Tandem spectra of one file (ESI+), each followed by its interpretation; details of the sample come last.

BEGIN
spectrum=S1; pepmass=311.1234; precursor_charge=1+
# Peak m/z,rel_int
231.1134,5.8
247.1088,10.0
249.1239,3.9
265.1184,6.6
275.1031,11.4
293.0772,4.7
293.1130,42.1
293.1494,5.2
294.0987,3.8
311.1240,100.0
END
Ion C14H19N2O6+, likely [M+H]+ of C14H18N2O6; structure open. Confidence 0.86. Elutes at 1.1 min.
Peak assignments: 311.1240 precursor; 294.0987 C14H16NO6+ loss of NH3; 293.1130 C14H17N2O5+ loss of H2O; 275.1031 C14H15N2O4+ loss of 2 H2O; 265.1184 C13H17N2O4+ loss of CH2O2; 249.1239 C13H17N2O3+ loss of CH2O3; 247.1088 C13H15N2O3+ loss of CH2O2 + H2O; 231.1134 C13H15N2O2+ loss of CH4O4

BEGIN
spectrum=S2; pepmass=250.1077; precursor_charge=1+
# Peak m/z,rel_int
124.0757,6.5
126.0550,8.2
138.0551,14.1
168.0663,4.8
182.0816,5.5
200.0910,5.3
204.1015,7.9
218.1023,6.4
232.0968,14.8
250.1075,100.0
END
Composition C13H16NO4+; not identified further. Confidence 0.99. Elutes at 1.1 min.
Peak assignments: 250.1075 precursor; 232.0968 C13H14NO3+ loss of H2O; 204.1015 C12H14NO2+ loss of CH2O2; 200.0910 C9H14NO4+ loss of C4H2; 182.0816 C9H12NO3+ loss of C4H4O; 168.0663 C8H10NO3+ loss of C5H6O; 138.0551 C7H8NO2+; 126.0550 C6H8NO2+; 124.0757 C7H10NO+

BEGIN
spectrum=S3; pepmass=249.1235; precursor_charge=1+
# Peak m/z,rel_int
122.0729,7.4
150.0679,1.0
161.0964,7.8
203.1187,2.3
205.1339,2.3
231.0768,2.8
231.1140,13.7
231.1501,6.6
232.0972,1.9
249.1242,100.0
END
Ion formula probably C13H17N2O3+. Confidence 0.85. Elutes at 1.1 min.
Peak assignments: 249.1242 precursor; 232.0972 C13H14NO3+ loss of NH3; 231.1140 C13H15N2O2+ loss of H2O; 205.1339 C12H17N2O+ loss of CO2; 203.1187 C12H15N2O+ loss of CH2O2; 161.0964 C11H13O+ loss of C2H4N2O2; 122.0729 C8H10O+•

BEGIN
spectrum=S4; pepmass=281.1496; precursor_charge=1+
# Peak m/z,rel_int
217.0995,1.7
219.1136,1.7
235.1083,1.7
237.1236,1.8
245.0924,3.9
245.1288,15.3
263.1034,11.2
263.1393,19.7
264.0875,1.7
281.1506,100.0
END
Composition C14H21N2O4+; not identified further. Confidence 0.95. Elutes at 1.1 min.
Peak assignments: 281.1506 precursor; 263.1393 C14H19N2O3+ loss of H2O; 245.1288 C14H17N2O2+ loss of 2 H2O; 237.1236 C12H17N2O3+ loss of C2H4O; 235.1083 C12H15N2O3+ loss of C2H6O; 219.1136 C12H15N2O2+ loss of C2H6O2

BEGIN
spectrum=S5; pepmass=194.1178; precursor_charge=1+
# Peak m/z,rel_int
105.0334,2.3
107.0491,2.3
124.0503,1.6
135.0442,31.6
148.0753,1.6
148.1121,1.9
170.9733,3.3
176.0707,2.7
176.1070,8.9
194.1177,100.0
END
Composition C11H16NO2+; not identified further. Confidence 1.00. Elutes at 1.2 min.
Peak assignments: 194.1177 precursor; 176.1070 C11H14NO+ loss of H2O; 148.1121 C10H14N+ loss of CH2O2; 148.0753 C9H10NO+ loss of C2H6O; 135.0442 C8H7O2+ loss of C3H9N; 107.0491 C7H7O+ loss of C4H9NO; 105.0334 C7H5O+ loss of C4H11NO

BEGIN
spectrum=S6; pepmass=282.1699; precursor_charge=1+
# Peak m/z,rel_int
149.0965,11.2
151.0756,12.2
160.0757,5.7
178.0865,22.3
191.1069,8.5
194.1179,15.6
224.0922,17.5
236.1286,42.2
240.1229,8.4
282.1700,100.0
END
Composition C15H24NO4+; not identified further. Confidence 1.00. Elutes at 1.2 min.
Peak assignments: 282.1700 precursor; 240.1229 C12H18NO4+ loss of C3H6; 236.1286 C13H18NO3+ loss of C2H6O; 224.0922 C11H14NO4+ loss of C4H10; 194.1179 C11H16NO2+ loss of C4H8O2; 191.1069 C12H15O2+ loss of C3H9NO2; 178.0865 C10H12NO2+; 151.0756 C9H11O2+; 149.0965 C10H13O+

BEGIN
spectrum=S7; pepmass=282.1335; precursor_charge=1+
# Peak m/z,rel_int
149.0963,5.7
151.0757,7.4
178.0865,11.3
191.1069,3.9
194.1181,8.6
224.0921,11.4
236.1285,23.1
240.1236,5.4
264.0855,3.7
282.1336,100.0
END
Ion C14H20NO5+, likely [M+H]+ of C14H19NO5; structure open. Class: Carboxylic acids and derivatives. Confidence 0.95. Elutes at 1.2 min.
Peak assignments: 282.1336 precursor; 240.1236 C12H18NO4+ loss of C2H2O; 236.1285 C13H18NO3+ loss of CH2O2; 224.0921 C11H14NO4+ loss of C3H6O; 194.1181 C11H16NO2+ loss of C3H4O3; 191.1069 C12H15O2+ loss of C2H5NO3; 178.0865 C10H12NO2+; 151.0757 C9H11O2+; 149.0963 C10H13O+
Chance of each structure for C14H19NO5 [M+H]+: CC(=O)C=CC=C(C)C1CNC(C(=O)O)C1CC(=O)O (in silico) 0.22; not listed 0.78

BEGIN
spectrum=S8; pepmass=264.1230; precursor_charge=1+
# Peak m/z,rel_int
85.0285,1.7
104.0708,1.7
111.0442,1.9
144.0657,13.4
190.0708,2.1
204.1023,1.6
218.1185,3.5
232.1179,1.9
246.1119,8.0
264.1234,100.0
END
Composition C14H18NO4+; not identified further. Confidence 1.00. Elutes at 1.2 min.
Peak assignments: 264.1234 precursor; 246.1119 C14H16NO3+ loss of H2O; 218.1185 C13H16NO2+ loss of CH2O2; 204.1023 C12H14NO2+ loss of C2H4O2; 144.0657 C6H10NO3+; 111.0442 C6H7O2+; 104.0708 C4H10NO2+; 85.0285 C4H5O2+

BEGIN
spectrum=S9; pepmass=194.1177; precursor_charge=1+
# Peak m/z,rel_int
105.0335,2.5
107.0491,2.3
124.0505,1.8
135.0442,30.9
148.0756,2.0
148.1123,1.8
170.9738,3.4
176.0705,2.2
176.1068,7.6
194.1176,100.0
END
Composition C11H16NO2+; not identified further. Confidence 1.00. Elutes at 1.3 min.
Peak assignments: 194.1176 precursor; 176.1068 C11H14NO+ loss of H2O; 148.1123 C10H14N+ loss of CH2O2; 148.0756 C9H10NO+ loss of C2H6O; 135.0442 C8H7O2+ loss of C3H9N; 107.0491 C7H7O+ loss of C4H9NO; 105.0335 C7H5O+ loss of C4H11NO

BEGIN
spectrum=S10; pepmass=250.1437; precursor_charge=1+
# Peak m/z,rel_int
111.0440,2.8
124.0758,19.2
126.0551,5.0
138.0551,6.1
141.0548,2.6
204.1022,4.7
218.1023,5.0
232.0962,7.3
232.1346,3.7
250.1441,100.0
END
Composition C14H20NO3+; not identified further. Confidence 0.99. Elutes at 1.3 min.
Peak assignments: 250.1441 precursor; 204.1022 C12H14NO2+ loss of C2H6O; 141.0548 C7H9O3+; 138.0551 C7H8NO2+; 126.0551 C6H8NO2+; 124.0758 C7H10NO+; 111.0440 C6H7O2+

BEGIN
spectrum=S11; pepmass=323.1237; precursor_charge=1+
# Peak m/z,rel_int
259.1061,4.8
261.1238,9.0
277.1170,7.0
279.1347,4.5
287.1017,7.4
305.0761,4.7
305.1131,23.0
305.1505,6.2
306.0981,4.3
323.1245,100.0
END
Composition C15H19N2O6+; not identified further. Confidence 0.99. Elutes at 1.3 min.
Peak assignments: 323.1245 precursor; 306.0981 C15H16NO6+ loss of NH3; 305.1131 C15H17N2O5+ loss of H2O; 279.1347 C14H19N2O4+ loss of CO2; 261.1238 C14H17N2O3+ loss of CH2O3; 259.1061 C11H17NO6+•

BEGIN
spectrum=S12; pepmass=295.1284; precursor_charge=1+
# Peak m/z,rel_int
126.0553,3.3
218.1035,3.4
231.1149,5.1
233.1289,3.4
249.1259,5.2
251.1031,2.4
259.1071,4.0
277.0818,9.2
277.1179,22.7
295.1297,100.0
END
Composition C14H19N2O5+; not identified further. Confidence 1.00. Elutes at 1.3 min.
Peak assignments: 295.1297 precursor; 277.1179 C14H17N2O4+ loss of H2O; 259.1071 C14H15N2O3+ loss of 2 H2O; 251.1031 C12H15N2O4+ loss of C2H4O; 233.1289 C13H17N2O2+ loss of CH2O3; 218.1035 C9H16NO5+ loss of C5H3N; 126.0553 C6H8NO2+

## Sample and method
Source given for the study: environmental samples
MS platform: Q-Exactive
Preparation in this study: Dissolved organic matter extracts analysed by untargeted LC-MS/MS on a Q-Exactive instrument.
Study design: Non-targeted LC-MS/MS of dissolved organic matter extracts from seawater at a pier. Runs appear to cover different sample volumes or extraction amounts (100, 500, 1000, 1L1g) with five replicates each plus blanks.
Material: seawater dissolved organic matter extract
Method: Q-Exactive LC-MS/MS
Study: DOM Scripps Pier - 02162016
Keywords: dissolved organic matter, metabolomics, non-targted LC-MS/MS
